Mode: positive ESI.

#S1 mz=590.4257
121.0645 26 = C8H9O+
133.0857 100
147.0800 13 = C10H11O+
149.0961 8 = C10H13O+
165.0910 33 = C10H13O2+
177.1118 24
209.1172 17 = C12H17O3+
247.2054 53 = C17H27O+
273.2194 9
291.2316 92 = C19H31O2+
Annotation: Likely formula C31H56O9 ([M+NH4]+, ion C31H60NO9+). Elutes at 955 s.
Ranked candidates for C31H56O9 [M+NH4]+: CCCCCCCCCc1ccc(OCCOCCOCCOCCOCCOCCOCCOCCO)cc1 48%; CCC(C)CCC(CC)c1ccc(OCCOCCOCCOCCOCCOCCOCCOCCO)cc1 4%; CCCCCCC(C)(C)c1ccc(OCCOCCOCCOCCOCCOCCOCCOCCO)cc1 4%; CCCCC(CCCC)c1ccc(OCCOCCOCCOCCOCCOCCOCCOCCO)cc1 3%; not listed 41%

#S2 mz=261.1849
149.0597 8 = C9H9O2+ (loss of C8H16)
149.0963 2 = C10H13O+ (loss of C7H12O)
175.1119 2 = C12H15O+ (loss of C5H10O)
177.0910 36 = C11H13O2+ (loss of C6H12)
187.1120 2 = C13H15O+ (loss of C4H10O)
191.1067 3 = C12H15O2+ (loss of C5H10)
201.1276 5 = C14H17O+ (loss of C3H8O)
217.1591 4 = C15H21O+ (loss of C2H4O)
243.1740 6 = C17H23O+ (loss of H2O)
261.1845 100 = C17H25O2+ (precursor)
Annotation: The ion is C17H25O2+. Elutes at 968 s.

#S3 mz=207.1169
91.0539 13 = C7H7+ (loss of C9H8)
129.0698 56 = C10H9+ (loss of C6H6)
178.0776 5
179.0857 6 = C14H11+ (loss of C2H4)
207.1167 100 = C16H15+ (precursor)
Annotation: The ion is C16H15+. Elutes at 982 s.

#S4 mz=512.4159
111.1162 3
117.0909 7 = C6H13O2+
133.0858 100 = C6H13O3+
177.1120 28 = C8H17O4+
239.1498 4
257.2483 3
327.2018 11 = C14H31O8+ (loss of C12H27N)
Annotation: Likely formula C26H54O8 ([M+NH4]+, ion C26H58NO8+). Class: Organooxygen compounds. Elutes at 1006 s.
Ranked candidates for C26H54O8 [M+NH4]+: Dodecylheptaglycol, CCCCCCCCCCCCOCCOCCOCCOCCOCCOCCOCCO 25%; CCCCCCCCCCC(C)OCCOCCOCCOCCOCCOCCOCCO (in silico) 4%; CCCCCCCC(CCCC)OCCOCCOCCOCCOCCOCCOCCO 4%; not listed 67%

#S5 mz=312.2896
135.0440 3
149.0596 4
253.8908 4
270.2794 3
284.2947 100 = C18H38NO+ (loss of CO)
312.2896 56 = C19H38NO2+ (precursor)
Annotation: Likely formula C19H37NO2 ([M+H]+, ion C19H38NO2+). Elutes at 1011 s.
Ranked candidates for C19H37NO2 [M+H]+: N-formyloctadecanamide, CCCCCCCCCCCCCCCCCC(=O)NC=O 16%; not listed 84%

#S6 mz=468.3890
97.1012 4
117.0911 4
133.0857 100
177.1120 30
195.1214 7
221.1387 3
239.1486 5 = C10H23O6+
257.2467 5 = C16H33O2+
283.1749 25 = C12H27O7+ (loss of C12H27N)
451.3630 6 = C24H51O7+ (loss of NH3)
Annotation: Likely formula C24H50O7 ([M+NH4]+, ion C24H54NO7+). Class: Organooxygen compounds. Elutes at 1019 s.
Ranked candidates for C24H50O7 [M+NH4]+: Hexaethylene glycol monododecyl ether, CCCCCCCCCCCCOCCOCCOCCOCCOCCOCCO 30%; CCCCCCCCCCC(C)OCCOCCOCCOCCOCCOCCO (in silico) 7%; CC(C)CC(C)CC(CC(C)C)OCCOCCOCCOCCOCCOCCO 7%; not listed 56%

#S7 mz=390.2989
98.0961 20 = C6H12N+
205.9043 1
306.1812 3
315.2312 8 = C21H31O2+ (loss of C3H9NO)
316.1223 1
316.2291 1
340.9078 1
372.2896 25 = C24H38NO2+ (loss of H2O)
373.0360 1
390.2987 100 = C24H40NO3+ (precursor)
Annotation: Likely formula C24H39NO3 ([M+H]+, ion C24H40NO3+). Elutes at 1057 s.

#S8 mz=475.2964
162.1827 3
251.0465 40 = C12H12O4P+
307.1093 100 = C16H20O4P+ (loss of C12H24)
363.1715 77 = C20H28O4P+ (loss of C8H16)
Annotation: Likely formula C28H43O4P ([M+H]+, ion C28H44O4P+). Class: Organic phosphoric acids and derivatives. Elutes at 1069 s.
Ranked candidates for C28H43O4P [M+H]+: bis(2,4-ditert-butylphenyl) hydrogen phosphate, CC(C)(C)c1ccc(OP(=O)(O)Oc2ccc(C(C)(C)C)cc2C(C)(C)C)c(C(C)(C)C)c1 21%; bis(4-tert-butylphenyl) 2-ethylhexyl phosphate, CCCCC(CC)COP(=O)(Oc1ccc(C(C)(C)C)cc1)Oc1ccc(C(C)(C)C)cc1 10%; CC(C)(C)CC(C)(C)c1ccc(OP(=O)(O)Oc2ccc(C(C)(C)CC(C)(C)C)cc2)cc1 5%; not listed 64%

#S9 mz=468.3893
97.1007 4
117.0909 6 = C6H13O2+
133.0858 100
169.1956 3
177.1121 32
195.1231 5 = C8H19O5+
239.1491 6 = C10H23O6+
257.2463 7 = C16H33O2+
283.1753 22 = C12H27O7+ (loss of C12H27N)
451.3608 6 = C24H51O7+ (loss of NH3)
Annotation: Likely formula C24H50O7 ([M+NH4]+, ion C24H54NO7+). Class: Organooxygen compounds. Elutes at 1082 s.
Ranked candidates for C24H50O7 [M+NH4]+: Hexaethylene glycol monododecyl ether, CCCCCCCCCCCCOCCOCCOCCOCCOCCOCCO 30%; CCCCCCCCCCC(C)OCCOCCOCCOCCOCCOCCO (in silico) 7%; CC(C)CC(C)CC(CC(C)C)OCCOCCOCCOCCOCCOCCO 7%; not listed 56%

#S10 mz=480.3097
95.0854 7 = C7H11+
97.1005 5 = C7H13+
109.1011 6 = C8H13+
121.1010 7 = C9H13+
135.1166 6 = C10H15+
149.1322 5 = C11H17+
163.0155 10 = C5H8O4P+
308.2945 4 = C20H38NO+ (loss of C3H9O6P)
339.2888 100 = C21H39O3+ (loss of C2H8NO4P)
420.2586 11
Annotation: Lipid: LPE 18:1 (C23H46NO7P, [M+H]+). The chain is known only by its carbons and double bonds. Elutes at 1151 s.

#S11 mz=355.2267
135.0804 76 = C9H11O+
149.0597 35 = C9H9O2+
151.0755 8 = C9H11O2+
189.1279 4 = C13H17O+ (loss of C10H14O2)
215.1435 8 = C15H19O+ (loss of C8H12O2)
233.1535 100 = C15H21O2+ (loss of C8H10O)
266.9982 8
285.0097 30
299.1642 13 = C19H23O3+ (loss of C4H8)
355.2266 82 = C23H31O3+ (precursor)
Annotation: Likely formula C23H30O3 ([M+H]+, ion C23H31O3+). Elutes at 1167 s.

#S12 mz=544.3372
104.1067 41 = C5H14NO+
146.9816 12 = C2H5NaO4P+
339.2893 7 = C21H39O3+
485.2635 100 = C23H43NaO7P+ (loss of C3H9N)
544.3373 8 = C26H52NNaO7P+ (precursor)
Annotation: Likely formula C26H52NO7P ([M+Na]+, ion C26H52NNaO7P+). Class: Glycerophospholipids. Elutes at 1190 s.

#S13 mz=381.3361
95.0851 8 = C7H11+
109.1010 28 = C8H13+
111.1165 6 = C8H15+
123.1167 18 = C9H15+
137.1324 8 = C10H17+
151.1480 20 = C11H19+
163.1483 7 = C12H19+
191.1795 13 = C14H23+ (loss of C10H22O3)
345.3151 22 = C24H41O+ (loss of 2 H2O)
363.3254 100 = C24H43O2+ (loss of H2O)
Annotation: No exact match. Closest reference: FA 22:1 ([M+H]+ 339.3258), shifted by +42.0106 (+C2H2O). Ion C24H45O3+, neutral C24H44O3. The scaffold is a hypothesis. Elutes at 1195 s.

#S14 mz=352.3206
95.0852 37 = C7H11+
109.1009 33 = C8H13+
123.1168 23 = C9H15+
127.1116 9 = C8H15O+
137.1326 13 = C10H17+
142.1591 18 = C9H20N+
209.1900 9 = C14H25O+ (loss of C8H17NO)
317.2846 17 = C22H37O+ (loss of H2O + NH3)
335.2941 100 = C22H39O2+ (loss of NH3)
352.3243 24 = C22H42NO2+ (precursor)
Annotation: The ion is C22H42NO2+. Elutes at 1213 s.

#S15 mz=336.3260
95.0852 18 = C7H11+
97.1008 13 = C7H13+
109.1009 16 = C8H13+
114.0911 10 = C6H12NO+
121.1010 9 = C9H13+
123.1168 13 = C9H15+
135.1169 10 = C10H15+
301.2886 60 = C22H37+ (loss of H2O + NH3)
319.2991 100 = C22H39O+ (loss of NH3)
336.3252 94 = C22H42NO+ (precursor)
Annotation: The ion is C22H42NO+. Elutes at 1219 s.

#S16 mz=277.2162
111.1166 5 = C8H15+ (loss of C10H14O2)
135.0803 6 = C9H11O+ (loss of C9H18O)
137.1326 3 = C10H17+ (loss of C8H12O2)
149.0959 6 = C10H13O+ (loss of C8H16O)
151.0752 9 = C9H11O2+ (loss of C9H18)
161.0953 5 = C11H13O+ (loss of C7H16O)
165.0910 10 = C10H13O2+ (loss of C8H16)
175.1118 10 = C12H15O+ (loss of C6H14O)
203.1436 5 = C14H19O+ (loss of C4H10O)
277.2155 100 = C18H29O2+ (precursor)
Annotation: The ion is C18H29O2+. Elutes at 1269 s.

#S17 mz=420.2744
143.9914 6
219.0766 5
290.0615 7
339.3700 5
341.2468 13 = C23H33O2+ (loss of CH5NO3)
346.1296 7
357.2443 14
364.1437 5
385.2368 100 = C24H33O4+ (loss of H2O + NH3)
387.3394 6
Annotation: The ion is C24H38NO5+. Elutes at 1362 s.
Ranked candidates for C24H34O5 [M+NH4]+: Dehydrocholic acid, CC(CCC(=O)O)C1CCC2C3C(=O)CC4CC(=O)CCC4(C)C3CC(=O)C12C 13%; not listed 87%

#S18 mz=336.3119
112.0616 30
141.0699 3 = C11H9+ (loss of C8H29N5)
151.0155 5
159.0806 2
163.0154 9
175.0156 4
181.0262 2
224.1870 37 = C11H22N5+ (loss of C8H16)
227.0471 4
336.3123 100 = C19H38N5+ (precursor)
Annotation: Likely formula C19H37N5 ([M+H]+, ion C19H38N5+). Class: Triazines. Elutes at 1366 s.
Ranked candidates for C19H37N5 [M+H]+: CC(C)(C)CC(C)(C)Nc1ncnc(NC(C)(C)CC(C)(C)C)n1 49%; 2-N,4-N-bis(2-ethylhexyl)-1,3,5-triazine-2,4-diamine, CCCCC(CC)CNc1ncnc(NCC(CC)CCCC)n1 6%; CCC(C)(C)C(C)(C)Nc1ncnc(NC(C)(C)C(C)(C)CC)n1 5%; not listed 40%

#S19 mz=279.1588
99.0200 8
109.1015 10 = C8H13+ (loss of C8H10O4)
116.1387 9
123.9662 9
132.0830 10
149.0233 100 = C8H5O3+ (loss of C8H18O)
197.1380 9
228.2890 9
233.8038 8
Annotation: Likely formula C16H22O4 ([M+H]+, ion C16H23O4+). Class: Benzene and substituted derivatives. Elutes at 1367 s.
Ranked candidates for C16H22O4 [M+H]+: Dibutyl phthalate, CCCCOC(=O)c1ccccc1C(=O)OCCCC 38%; Diisobutyl phthalate, CC(C)COC(=O)c1ccccc1C(=O)OCC(C)C 6%; Octyl hydrogen phthalate, CCCCCCCCOC(=O)c1ccccc1C(=O)O 4%; 2-Methyl butyl propyl phthalate, CCCOC(=O)c1ccccc1C(=O)OCC(C)CC 3%; not listed 49%

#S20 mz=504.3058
140.1434 5
341.3045 6 = C21H41O3+ (loss of C2H7NNaO4P)
364.3257 4
391.3367 6
443.2530 13 = C21H41NaO6P+ (loss of C2H7NO)
461.2638 100 = C21H43NaO7P+ (loss of C2H5N)
504.3055 13 = C23H48NNaO7P+ (precursor)
Annotation: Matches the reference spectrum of LPE 18:0: C23H48NO7P, ion [M+Na]+. The spectrum gives chain length, not branching or attachment site. Belongs to lysophosphatidylethanolamine. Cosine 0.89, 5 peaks. Elutes at 1440 s.

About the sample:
Species: Homo sapiens
Mass spectrometer: LTQ Orbitrap Velos
Material: primary lung fibroblasts
Time: 12 h
Treatment: mock infection (no virus)
Method: lipidomics LC-MS/MS, positive mode, HSS T3, LTQ Orbitrap Velos
Title: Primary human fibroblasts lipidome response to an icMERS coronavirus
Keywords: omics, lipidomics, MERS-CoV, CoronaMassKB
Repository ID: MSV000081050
